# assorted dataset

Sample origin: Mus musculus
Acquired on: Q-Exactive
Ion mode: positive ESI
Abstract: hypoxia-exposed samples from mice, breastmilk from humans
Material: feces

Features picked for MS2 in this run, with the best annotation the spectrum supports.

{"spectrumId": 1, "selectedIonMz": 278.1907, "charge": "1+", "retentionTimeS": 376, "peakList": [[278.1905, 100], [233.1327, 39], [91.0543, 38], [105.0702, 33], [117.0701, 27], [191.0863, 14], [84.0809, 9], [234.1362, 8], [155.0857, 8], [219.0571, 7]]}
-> Ion formula C20H24N+; adduct and structure open. Likely class: Dibenzocycloheptenes.
Assigned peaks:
- 84.0809 = C5H10N+ (C15H14 lost)
- 91.0543 = C7H7+ (C13H17N lost)
- 105.0702 = C8H9+ (C12H15N lost)
- 117.0701 = C9H9+ (C11H15N lost)
- 155.0857 = C12H11+ (C8H13N lost)
- 191.0863 = C15H11+ (C5H13N lost)
- 233.1327 = C18H17+ (C2H7N lost)
- 278.1905 = precursor

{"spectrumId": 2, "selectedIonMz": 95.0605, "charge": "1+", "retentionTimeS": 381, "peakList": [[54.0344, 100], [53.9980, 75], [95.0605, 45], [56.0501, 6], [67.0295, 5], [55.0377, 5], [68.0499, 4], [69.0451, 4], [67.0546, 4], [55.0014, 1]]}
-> Ion formula C5H7N2+; adduct and structure open.
Assigned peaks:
- 54.0344 = C3H4N+ (C2H3N lost)
- 56.0501 = C3H6N+ (C2HN lost)
- 67.0295 = C3H3N2+ (C2H4 lost)
- 68.0499 = C4H6N+ (HCN lost)
- 69.0451 = C3H5N2+ (C2H2 lost)
- 95.0605 = precursor

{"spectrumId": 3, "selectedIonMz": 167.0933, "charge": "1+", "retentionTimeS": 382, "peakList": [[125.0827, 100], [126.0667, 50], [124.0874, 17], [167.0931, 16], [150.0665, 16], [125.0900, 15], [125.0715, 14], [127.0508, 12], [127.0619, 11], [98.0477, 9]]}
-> Ion formula C7H11N4O+; adduct and structure open.
Assigned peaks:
- 124.0874 = C6H10N3+ (HNCO lost)
- 125.0715 = C6H9N2O+ (CH2N2 lost)
- 125.0827 = C5H9N4+ (C2H2O lost)
- 126.0667 = C5H8N3O+ (C2H3N lost)
- 127.0619 = C4H7N4O+ (C3H4 lost)
- 150.0665 = C7H8N3O+ (NH3 lost)
- 167.0931 = precursor

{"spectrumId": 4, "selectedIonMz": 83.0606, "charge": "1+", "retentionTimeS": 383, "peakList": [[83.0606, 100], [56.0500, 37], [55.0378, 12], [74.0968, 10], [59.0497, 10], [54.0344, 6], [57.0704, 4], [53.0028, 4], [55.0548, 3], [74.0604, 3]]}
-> Likely formula C4H6N2 ([M+H]+, ion C4H7N2+).
Assigned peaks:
- 54.0344 = C3H4N+ (CH3N lost)
- 56.0500 = C3H6N+ (HCN lost)
- 83.0606 = precursor
Possible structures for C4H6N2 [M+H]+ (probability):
- 1-Methylimidazole, Cn1ccnc1 36%
- 4-methylimidazole, Cc1cnc[nH]1 7%
- not listed 57%

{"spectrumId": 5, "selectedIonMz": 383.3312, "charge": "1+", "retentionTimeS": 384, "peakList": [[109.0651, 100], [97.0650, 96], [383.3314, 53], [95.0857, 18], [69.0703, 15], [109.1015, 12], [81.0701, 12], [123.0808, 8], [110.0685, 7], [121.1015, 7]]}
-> Ion formula C27H43O+; adduct and structure open. Likely class: Steroids and steroid derivatives.
Assigned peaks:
- 69.0703 = C5H9+
- 81.0701 = C6H9+
- 95.0857 = C7H11+
- 97.0650 = C6H9O+
- 109.0651 = C7H9O+
- 109.1015 = C8H13+
- 121.1015 = C9H13+
- 123.0808 = C8H11O+
- 383.3314 = precursor
Possible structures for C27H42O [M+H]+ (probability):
- CC(C)=CCCC(C)C1CCC2C3CC=C4CC(=O)CCC4(C)C3CCC12C 30%
- CCC(C)C=CC(C)C1CCC2C3CCC4=CC(=O)CCC4(C)C3CCC12C 6%
- not listed 64%

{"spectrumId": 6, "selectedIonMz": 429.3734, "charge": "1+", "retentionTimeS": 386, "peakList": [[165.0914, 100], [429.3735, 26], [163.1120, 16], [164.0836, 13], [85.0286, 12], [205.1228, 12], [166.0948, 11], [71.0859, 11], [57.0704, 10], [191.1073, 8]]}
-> Ion formula C29H49O2+; adduct and structure open. Likely class: Prenol lipids.
Assigned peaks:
- 57.0704 = C4H9+
- 71.0859 = C5H11+
- 85.0286 = C4H5O2+
- 163.1120 = C11H15O+
- 164.0836 = C10H12O2+•
- 165.0914 = C10H13O2+
- 191.1073 = C12H15O2+
- 205.1228 = C13H17O2+
- 429.3735 = precursor
Possible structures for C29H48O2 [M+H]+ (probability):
- Cc1c(C)c2c(c(C)c1O)CCC(C)(C=CCC(C)CCCC(C)CCCC(C)C)O2 26%
- not listed 74%

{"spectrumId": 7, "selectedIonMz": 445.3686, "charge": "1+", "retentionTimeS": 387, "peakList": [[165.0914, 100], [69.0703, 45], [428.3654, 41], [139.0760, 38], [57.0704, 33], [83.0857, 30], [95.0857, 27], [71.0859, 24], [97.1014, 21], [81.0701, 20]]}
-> Ion formula C29H49O3+; adduct and structure open.
Assigned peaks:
- 57.0704 = C4H9+
- 69.0703 = C5H9+
- 71.0859 = C5H11+
- 81.0701 = C6H9+
- 83.0857 = C6H11+
- 95.0857 = C7H11+
- 97.1014 = C7H13+
- 139.0760 = C8H11O2+
- 165.0914 = C10H13O2+
- 428.3654 = C29H48O2+•

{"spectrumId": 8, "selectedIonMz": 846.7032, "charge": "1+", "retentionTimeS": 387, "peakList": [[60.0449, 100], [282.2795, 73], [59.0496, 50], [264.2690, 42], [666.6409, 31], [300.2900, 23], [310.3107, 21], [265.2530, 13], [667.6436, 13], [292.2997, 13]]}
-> Likely formula C48H95NO10 ([M+H]+, ion C48H96NO10+).
Assigned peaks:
- 59.0496 = C3H7O+
- 60.0449 = C2H6NO+
- 264.2690 = C18H34N+
- 265.2530 = C18H33O+
- 282.2795 = C18H36NO+
- 292.2997 = C20H38N+
- 300.2900 = C18H38NO2+
- 310.3107 = C20H40NO+
- 666.6409 = C42H84NO4+ (C6H12O6 lost)

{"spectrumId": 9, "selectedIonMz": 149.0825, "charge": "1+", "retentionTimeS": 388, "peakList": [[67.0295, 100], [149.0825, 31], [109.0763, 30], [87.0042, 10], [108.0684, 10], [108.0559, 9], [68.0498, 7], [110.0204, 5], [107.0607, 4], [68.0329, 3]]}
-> Ion formula C7H9N4+; adduct and structure open.
Assigned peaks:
- 67.0295 = C3H3N2+ (C4H6N2 lost)
- 68.0498 = C4H6N+ (C3H3N3 lost)
- 108.0559 = C5H6N3+ (C2H3N lost)
- 109.0763 = C6H9N2+ (CN2 lost)
- 149.0825 = precursor
Possible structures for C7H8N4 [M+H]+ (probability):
- (2,6-dimethylpyrimidin-4-yl)cyanamide, Cc1cc(NC#N)nc(C)n1 8%
- Cc1nc(C)nc(CC#N)n1 (in silico) 3%
- not listed 89%

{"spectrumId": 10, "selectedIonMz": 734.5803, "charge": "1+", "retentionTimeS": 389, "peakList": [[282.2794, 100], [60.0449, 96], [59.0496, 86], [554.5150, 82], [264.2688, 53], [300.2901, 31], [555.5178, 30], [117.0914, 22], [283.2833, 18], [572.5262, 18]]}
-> Likely formula C40H79NO10 ([M+H]+, ion C40H80NO10+).
Assigned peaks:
- 59.0496 = C3H7O+
- 60.0449 = C2H6NO+
- 117.0914 = C6H13O2+
- 264.2688 = C18H34N+
- 282.2794 = C18H36NO+
- 300.2901 = C18H38NO2+
- 554.5150 = C34H68NO4+ (C6H12O6 lost)
- 572.5262 = C34H70NO5+ (C6H10O5 lost)

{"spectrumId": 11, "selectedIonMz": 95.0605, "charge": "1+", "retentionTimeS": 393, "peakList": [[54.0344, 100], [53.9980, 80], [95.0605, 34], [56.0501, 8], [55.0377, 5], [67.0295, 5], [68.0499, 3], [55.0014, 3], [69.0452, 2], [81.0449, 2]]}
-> Ion formula C5H7N2+; adduct and structure open.
Assigned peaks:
- 54.0344 = C3H4N+ (C2H3N lost)
- 56.0501 = C3H6N+ (C2HN lost)
- 67.0295 = C3H3N2+ (C2H4 lost)
- 95.0605 = precursor

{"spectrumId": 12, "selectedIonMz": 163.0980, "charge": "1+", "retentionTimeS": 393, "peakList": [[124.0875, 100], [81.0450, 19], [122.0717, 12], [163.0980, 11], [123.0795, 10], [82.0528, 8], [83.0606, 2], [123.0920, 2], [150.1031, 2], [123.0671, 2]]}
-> Ion formula C8H11N4+; adduct and structure open.
Assigned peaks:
- 81.0450 = C4H5N2+ (C4H6N2 lost)
- 122.0717 = C6H8N3+ (C2H3N lost)
- 123.0795 = C6H9N3+•
- 124.0875 = C6H10N3+ (C2HN lost)
- 163.0980 = precursor

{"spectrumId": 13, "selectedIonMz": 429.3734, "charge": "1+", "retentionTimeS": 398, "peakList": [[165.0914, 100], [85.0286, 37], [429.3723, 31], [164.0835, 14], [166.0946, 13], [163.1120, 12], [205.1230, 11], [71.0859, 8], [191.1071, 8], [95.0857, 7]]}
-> Ion formula C29H49O2+; adduct and structure open. Likely class: Prenol lipids.
Assigned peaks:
- 71.0859 = C5H11+
- 85.0286 = C4H5O2+
- 95.0857 = C7H11+
- 163.1120 = C11H15O+
- 164.0835 = C10H12O2+•
- 165.0914 = C10H13O2+
- 191.1071 = C12H15O2+
- 205.1230 = C13H17O2+
- 429.3723 = precursor

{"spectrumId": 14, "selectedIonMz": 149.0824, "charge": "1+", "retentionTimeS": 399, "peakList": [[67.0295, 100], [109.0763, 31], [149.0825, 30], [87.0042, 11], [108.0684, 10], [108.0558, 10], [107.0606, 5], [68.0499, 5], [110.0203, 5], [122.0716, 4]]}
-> Ion formula C7H9N4+; adduct and structure open.
Assigned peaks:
- 67.0295 = C3H3N2+ (C4H6N2 lost)
- 68.0499 = C4H6N+ (C3H3N3 lost)
- 107.0606 = C6H7N2+ (CH2N2 lost)
- 108.0558 = C5H6N3+ (C2H3N lost)
- 108.0684 = C6H8N2+•
- 109.0763 = C6H9N2+ (CN2 lost)
- 149.0825 = precursor

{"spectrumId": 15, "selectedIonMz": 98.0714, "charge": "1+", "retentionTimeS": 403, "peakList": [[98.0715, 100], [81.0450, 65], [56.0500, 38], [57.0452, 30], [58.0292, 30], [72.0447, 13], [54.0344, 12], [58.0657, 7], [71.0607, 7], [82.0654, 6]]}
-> Ion formula C4H8N3+; adduct and structure open.
Assigned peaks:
- 54.0344 = C3H4N+ (CH4N2 lost)
- 56.0500 = C3H6N+ (CH2N2 lost)
- 57.0452 = C2H5N2+ (C2H3N lost)
- 58.0657 = C3H8N+ (CN2 lost)
- 71.0607 = C3H7N2+ (HCN lost)
- 81.0450 = C4H5N2+ (NH3 lost)
- 98.0715 = precursor

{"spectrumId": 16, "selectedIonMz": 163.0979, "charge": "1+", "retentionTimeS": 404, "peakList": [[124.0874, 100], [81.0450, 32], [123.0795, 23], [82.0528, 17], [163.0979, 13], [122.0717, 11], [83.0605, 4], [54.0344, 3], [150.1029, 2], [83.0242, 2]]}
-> Ion formula C8H11N4+; adduct and structure open.
Assigned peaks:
- 81.0450 = C4H5N2+ (C4H6N2 lost)
- 122.0717 = C6H8N3+ (C2H3N lost)
- 123.0795 = C6H9N3+•
- 124.0874 = C6H10N3+ (C2HN lost)
- 163.0979 = precursor

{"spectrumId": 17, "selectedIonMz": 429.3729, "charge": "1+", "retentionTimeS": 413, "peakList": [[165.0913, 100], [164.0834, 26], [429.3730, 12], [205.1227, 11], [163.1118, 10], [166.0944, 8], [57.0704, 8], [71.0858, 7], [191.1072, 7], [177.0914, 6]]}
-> Ion formula C29H49O2+; adduct and structure open. Likely class: Prenol lipids.
Assigned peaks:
- 57.0704 = C4H9+
- 71.0858 = C5H11+
- 163.1118 = C11H15O+
- 164.0834 = C10H12O2+•
- 165.0913 = C10H13O2+
- 177.0914 = C11H13O2+
- 191.1072 = C12H15O2+
- 205.1227 = C13H17O2+
- 429.3730 = precursor
Possible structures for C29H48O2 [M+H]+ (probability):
- Cc1c(C)c2c(c(C)c1O)CCC(C)(C=CCC(C)CCCC(C)CCCC(C)C)O2 26%
- not listed 74%

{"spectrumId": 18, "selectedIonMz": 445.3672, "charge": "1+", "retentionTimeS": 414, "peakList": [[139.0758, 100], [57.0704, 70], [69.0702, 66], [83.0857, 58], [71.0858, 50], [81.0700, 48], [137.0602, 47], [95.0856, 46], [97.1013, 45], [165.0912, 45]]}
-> Ion formula C29H49O3+; adduct and structure open. Likely class: Prenol lipids.
Assigned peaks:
- 57.0704 = C4H9+
- 69.0702 = C5H9+
- 71.0858 = C5H11+
- 81.0700 = C6H9+
- 83.0857 = C6H11+
- 95.0856 = C7H11+
- 97.1013 = C7H13+
- 137.0602 = C8H9O2+
- 139.0758 = C8H11O2+
- 165.0912 = C10H13O2+

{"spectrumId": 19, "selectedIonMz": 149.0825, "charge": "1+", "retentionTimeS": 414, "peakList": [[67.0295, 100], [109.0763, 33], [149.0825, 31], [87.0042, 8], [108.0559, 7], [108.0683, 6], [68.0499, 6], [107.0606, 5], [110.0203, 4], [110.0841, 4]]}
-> Ion formula C7H9N4+; adduct and structure open.
Assigned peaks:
- 67.0295 = C3H3N2+ (C4H6N2 lost)
- 68.0499 = C4H6N+ (C3H3N3 lost)
- 107.0606 = C6H7N2+ (CH2N2 lost)
- 108.0559 = C5H6N3+ (C2H3N lost)
- 109.0763 = C6H9N2+ (CN2 lost)
- 149.0825 = precursor

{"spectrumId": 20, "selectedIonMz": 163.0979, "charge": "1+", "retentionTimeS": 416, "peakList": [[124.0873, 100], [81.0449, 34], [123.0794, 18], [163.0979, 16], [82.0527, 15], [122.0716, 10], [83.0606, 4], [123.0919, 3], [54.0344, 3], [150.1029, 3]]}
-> Ion formula C8H11N4+; adduct and structure open.
Assigned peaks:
- 81.0449 = C4H5N2+ (C4H6N2 lost)
- 83.0606 = C4H7N2+ (C4H4N2 lost)
- 122.0716 = C6H8N3+ (C2H3N lost)
- 123.0794 = C6H9N3+•
- 124.0873 = C6H10N3+ (C2HN lost)
- 163.0979 = precursor

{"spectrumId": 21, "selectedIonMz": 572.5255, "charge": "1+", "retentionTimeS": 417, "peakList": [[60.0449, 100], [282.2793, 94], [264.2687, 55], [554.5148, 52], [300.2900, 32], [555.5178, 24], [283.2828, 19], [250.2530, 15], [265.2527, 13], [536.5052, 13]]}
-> Likely formula C34H69NO5 ([M+H]+, ion C34H70NO5+). Likely class: Sphingolipids.
Assigned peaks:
- 60.0449 = C2H6NO+
- 250.2530 = C17H32N+
- 264.2687 = C18H34N+
- 265.2527 = C18H33O+
- 282.2793 = C18H36NO+
- 300.2900 = C18H38NO2+
- 536.5052 = C34H66NO3+ (2 H2O lost)
- 554.5148 = C34H68NO4+ (H2O lost)

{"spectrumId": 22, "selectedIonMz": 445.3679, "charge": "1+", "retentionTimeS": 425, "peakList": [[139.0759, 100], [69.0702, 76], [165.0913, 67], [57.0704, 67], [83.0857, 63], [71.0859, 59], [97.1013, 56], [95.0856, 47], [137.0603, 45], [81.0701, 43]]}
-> Ion formula C29H49O3+; adduct and structure open.
Assigned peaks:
- 57.0704 = C4H9+
- 69.0702 = C5H9+
- 71.0859 = C5H11+
- 81.0701 = C6H9+
- 83.0857 = C6H11+
- 95.0856 = C7H11+
- 97.1013 = C7H13+
- 137.0603 = C8H9O2+
- 139.0759 = C8H11O2+
- 165.0913 = C10H13O2+

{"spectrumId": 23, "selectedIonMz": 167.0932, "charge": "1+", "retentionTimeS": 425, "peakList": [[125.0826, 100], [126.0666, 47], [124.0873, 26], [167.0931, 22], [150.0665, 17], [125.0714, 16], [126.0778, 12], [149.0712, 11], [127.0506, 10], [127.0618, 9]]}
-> Ion formula C7H11N4O+; adduct and structure open.
Assigned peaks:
- 124.0873 = C6H10N3+ (HNCO lost)
- 125.0714 = C6H9N2O+ (CH2N2 lost)
- 125.0826 = C5H9N4+ (C2H2O lost)
- 126.0666 = C5H8N3O+ (C2H3N lost)
- 127.0618 = C4H7N4O+ (C3H4 lost)
- 150.0665 = C7H8N3O+ (NH3 lost)
- 167.0931 = precursor

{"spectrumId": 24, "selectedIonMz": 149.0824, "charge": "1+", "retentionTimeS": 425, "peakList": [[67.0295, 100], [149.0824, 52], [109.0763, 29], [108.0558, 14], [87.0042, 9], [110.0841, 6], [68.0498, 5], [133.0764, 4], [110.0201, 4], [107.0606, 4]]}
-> Ion formula C7H9N4+; adduct and structure open.
Assigned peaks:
- 67.0295 = C3H3N2+ (C4H6N2 lost)
- 68.0498 = C4H6N+ (C3H3N3 lost)
- 108.0558 = C5H6N3+ (C2H3N lost)
- 109.0763 = C6H9N2+ (CN2 lost)
- 149.0824 = precursor
Possible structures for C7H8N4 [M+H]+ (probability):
- (2,6-dimethylpyrimidin-4-yl)cyanamide, Cc1cc(NC#N)nc(C)n1 8%
- Cc1nc(C)nc(CC#N)n1 (in silico) 3%
- not listed 89%

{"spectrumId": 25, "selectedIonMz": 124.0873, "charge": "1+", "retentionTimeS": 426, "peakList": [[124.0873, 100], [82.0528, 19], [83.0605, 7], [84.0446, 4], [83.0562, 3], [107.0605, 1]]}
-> Ion formula C6H10N3+; adduct and structure open.
Assigned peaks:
- 83.0605 = C4H7N2+ (C2H3N lost)
- 107.0605 = C6H7N2+ (NH3 lost)
- 124.0873 = precursor

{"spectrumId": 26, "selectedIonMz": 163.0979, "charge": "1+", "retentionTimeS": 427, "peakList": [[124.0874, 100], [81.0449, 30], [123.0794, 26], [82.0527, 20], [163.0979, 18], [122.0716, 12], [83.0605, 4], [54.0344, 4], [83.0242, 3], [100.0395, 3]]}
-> Ion formula C8H11N4+; adduct and structure open.
Assigned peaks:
- 81.0449 = C4H5N2+ (C4H6N2 lost)
- 122.0716 = C6H8N3+ (C2H3N lost)
- 123.0794 = C6H9N3+•
- 124.0874 = C6H10N3+ (C2HN lost)
- 163.0979 = precursor

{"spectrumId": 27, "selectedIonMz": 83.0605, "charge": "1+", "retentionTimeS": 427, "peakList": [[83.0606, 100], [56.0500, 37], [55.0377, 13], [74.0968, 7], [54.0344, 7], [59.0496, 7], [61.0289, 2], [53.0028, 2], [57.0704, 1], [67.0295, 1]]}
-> Likely formula C4H6N2 ([M+H]+, ion C4H7N2+).
Assigned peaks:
- 54.0344 = C3H4N+ (CH3N lost)
- 56.0500 = C3H6N+ (HCN lost)
- 83.0606 = precursor
Possible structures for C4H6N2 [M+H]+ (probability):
- 1-Methylimidazole, Cn1ccnc1 36%
- 4-methylimidazole, Cc1cnc[nH]1 7%
- not listed 57%

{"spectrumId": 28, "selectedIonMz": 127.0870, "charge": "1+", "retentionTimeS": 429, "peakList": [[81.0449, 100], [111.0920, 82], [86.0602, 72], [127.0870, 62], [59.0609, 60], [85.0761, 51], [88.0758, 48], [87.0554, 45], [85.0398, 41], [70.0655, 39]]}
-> Ion formula C6H11N2O+; adduct and structure open.
Assigned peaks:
- 59.0609 = C2H7N2+ (C4H4O lost)
- 70.0655 = C4H8N+ (C2H3NO lost)
- 81.0449 = C4H5N2+ (C2H6O lost)
- 85.0398 = C3H5N2O+ (C3H6 lost)
- 85.0761 = C4H9N2+ (C2H2O lost)
- 86.0602 = C4H8NO+ (C2H3N lost)
- 87.0554 = C3H7N2O+ (C3H4 lost)
- 88.0758 = C4H10NO+ (C2HN lost)
- 127.0870 = precursor

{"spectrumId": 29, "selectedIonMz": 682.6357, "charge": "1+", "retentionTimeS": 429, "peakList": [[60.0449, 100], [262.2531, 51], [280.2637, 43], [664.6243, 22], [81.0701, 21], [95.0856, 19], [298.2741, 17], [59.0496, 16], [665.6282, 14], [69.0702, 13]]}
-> Ion formula C42H84NO5+; adduct and structure open.
Assigned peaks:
- 59.0496 = C3H7O+
- 60.0449 = C2H6NO+
- 69.0702 = C5H9+
- 81.0701 = C6H9+
- 95.0856 = C7H11+
- 262.2531 = C18H32N+
- 280.2637 = C18H34NO+
- 298.2741 = C18H36NO2+
- 664.6243 = C42H82NO4+ (H2O lost)

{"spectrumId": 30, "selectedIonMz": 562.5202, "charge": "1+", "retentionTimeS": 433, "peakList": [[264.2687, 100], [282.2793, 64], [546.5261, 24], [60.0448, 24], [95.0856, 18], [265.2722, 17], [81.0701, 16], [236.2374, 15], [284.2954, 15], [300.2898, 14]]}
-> Cer 18:1;O2/18:2, C36H67NO3, [M+H]+; ceramide by its class-specific fragments. Double-bond positions are not determined.
Assigned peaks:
- 60.0448 = C2H6NO+
- 81.0701 = C6H9+
- 95.0856 = C7H11+
- 236.2374 = C16H30N+
- 264.2687 = C18H34N+
- 282.2793 = C18H36NO+
- 284.2954 = C18H38NO+
- 300.2898 = C18H38NO2+

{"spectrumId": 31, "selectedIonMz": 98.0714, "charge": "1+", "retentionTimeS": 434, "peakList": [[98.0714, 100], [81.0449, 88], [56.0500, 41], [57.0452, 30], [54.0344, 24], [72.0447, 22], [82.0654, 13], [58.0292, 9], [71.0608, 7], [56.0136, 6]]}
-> Ion formula C4H8N3+; adduct and structure open.
Assigned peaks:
- 54.0344 = C3H4N+ (CH4N2 lost)
- 56.0500 = C3H6N+ (CH2N2 lost)
- 57.0452 = C2H5N2+ (C2H3N lost)
- 71.0608 = C3H7N2+ (HCN lost)
- 81.0449 = C4H5N2+ (NH3 lost)
- 98.0714 = precursor

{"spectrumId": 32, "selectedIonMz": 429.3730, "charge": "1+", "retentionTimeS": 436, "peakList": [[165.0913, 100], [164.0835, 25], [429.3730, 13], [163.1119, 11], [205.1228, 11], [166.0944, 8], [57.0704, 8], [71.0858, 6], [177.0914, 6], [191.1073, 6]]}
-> Ion formula C29H49O2+; adduct and structure open. Likely class: Prenol lipids.
Assigned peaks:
- 57.0704 = C4H9+
- 71.0858 = C5H11+
- 163.1119 = C11H15O+
- 164.0835 = C10H12O2+•
- 165.0913 = C10H13O2+
- 177.0914 = C11H13O2+
- 191.1073 = C12H15O2+
- 205.1228 = C13H17O2+
- 429.3730 = precursor
Possible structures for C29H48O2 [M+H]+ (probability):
- Cc1c(C)c2c(c(C)c1O)CCC(C)(C=CCC(C)CCCC(C)CCCC(C)C)O2 26%
- not listed 74%

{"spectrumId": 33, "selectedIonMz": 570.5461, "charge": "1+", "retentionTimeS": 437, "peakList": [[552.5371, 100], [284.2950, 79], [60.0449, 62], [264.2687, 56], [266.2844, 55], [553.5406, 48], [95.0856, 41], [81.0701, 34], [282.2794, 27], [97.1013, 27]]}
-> Likely formula C35H71NO4 ([M+H]+, ion C35H72NO4+). Likely class: Sphingolipids.
Assigned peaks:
- 60.0449 = C2H6NO+
- 81.0701 = C6H9+
- 95.0856 = C7H11+
- 97.1013 = C7H13+
- 264.2687 = C18H34N+
- 266.2844 = C18H36N+
- 282.2794 = C18H36NO+
- 284.2950 = C18H38NO+
- 552.5371 = C35H70NO3+ (H2O lost)

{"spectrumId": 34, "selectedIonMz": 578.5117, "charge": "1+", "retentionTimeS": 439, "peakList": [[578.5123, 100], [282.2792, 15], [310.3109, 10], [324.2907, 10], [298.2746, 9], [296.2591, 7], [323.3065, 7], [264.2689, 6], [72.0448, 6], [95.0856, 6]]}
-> Ion formula C34H69NNaO4+; adduct and structure open. Likely class: Sphingolipids. Another ion of the same compound would help confirm this.
Assigned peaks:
- 72.0448 = C3H6NO+
- 95.0856 = C7H11+
- 264.2689 = C18H34N+
- 282.2792 = C18H36NO+
- 296.2591 = C18H34NO2+
- 298.2746 = C18H36NO2+
- 310.3109 = C20H40NO+
- 324.2907 = C20H38NO2+
- 578.5123 = precursor

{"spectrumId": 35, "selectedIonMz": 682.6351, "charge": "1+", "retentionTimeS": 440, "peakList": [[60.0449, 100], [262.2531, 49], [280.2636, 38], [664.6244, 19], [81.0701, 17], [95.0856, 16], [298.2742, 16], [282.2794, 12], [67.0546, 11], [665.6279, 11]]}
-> Likely formula C42H83NO5 ([M+H]+, ion C42H84NO5+).
Assigned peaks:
- 60.0449 = C2H6NO+
- 67.0546 = C5H7+
- 81.0701 = C6H9+
- 95.0856 = C7H11+
- 262.2531 = C18H32N+
- 280.2636 = C18H34NO+
- 282.2794 = C18H36NO+
- 298.2742 = C18H36NO2+
- 664.6244 = C42H82NO4+ (H2O lost)

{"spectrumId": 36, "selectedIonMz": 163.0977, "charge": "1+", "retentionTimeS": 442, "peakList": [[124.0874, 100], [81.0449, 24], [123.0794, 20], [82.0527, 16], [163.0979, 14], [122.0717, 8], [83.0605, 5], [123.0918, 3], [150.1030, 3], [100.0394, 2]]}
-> Ion formula C8H11N4+; adduct and structure open.
Assigned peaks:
- 81.0449 = C4H5N2+ (C4H6N2 lost)
- 83.0605 = C4H7N2+ (C4H4N2 lost)
- 122.0717 = C6H8N3+ (C2H3N lost)
- 123.0794 = C6H9N3+•
- 124.0874 = C6H10N3+ (C2HN lost)
- 163.0979 = precursor

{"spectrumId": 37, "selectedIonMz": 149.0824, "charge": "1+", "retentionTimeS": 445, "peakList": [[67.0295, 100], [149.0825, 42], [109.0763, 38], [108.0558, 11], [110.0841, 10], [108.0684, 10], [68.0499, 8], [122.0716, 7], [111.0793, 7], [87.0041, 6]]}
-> Ion formula C7H9N4+; adduct and structure open.
Assigned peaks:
- 67.0295 = C3H3N2+ (C4H6N2 lost)
- 68.0499 = C4H6N+ (C3H3N3 lost)
- 108.0558 = C5H6N3+ (C2H3N lost)
- 108.0684 = C6H8N2+•
- 109.0763 = C6H9N2+ (CN2 lost)
- 122.0716 = C6H8N3+ (HCN lost)
- 149.0825 = precursor
Possible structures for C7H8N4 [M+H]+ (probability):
- (2,6-dimethylpyrimidin-4-yl)cyanamide, Cc1cc(NC#N)nc(C)n1 8%
- Cc1nc(C)nc(CC#N)n1 (in silico) 3%
- not listed 89%

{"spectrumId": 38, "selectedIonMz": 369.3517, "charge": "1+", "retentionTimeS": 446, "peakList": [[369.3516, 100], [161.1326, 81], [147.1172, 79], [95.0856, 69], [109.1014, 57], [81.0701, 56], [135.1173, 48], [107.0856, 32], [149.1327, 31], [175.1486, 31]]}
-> Ion formula C27H45+; adduct and structure open.
Assigned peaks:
- 81.0701 = C6H9+
- 95.0856 = C7H11+
- 107.0856 = C8H11+
- 109.1014 = C8H13+
- 135.1173 = C10H15+
- 147.1172 = C11H15+
- 149.1327 = C11H17+
- 161.1326 = C12H17+
- 175.1486 = C13H19+ (C14H26 lost)
- 369.3516 = precursor
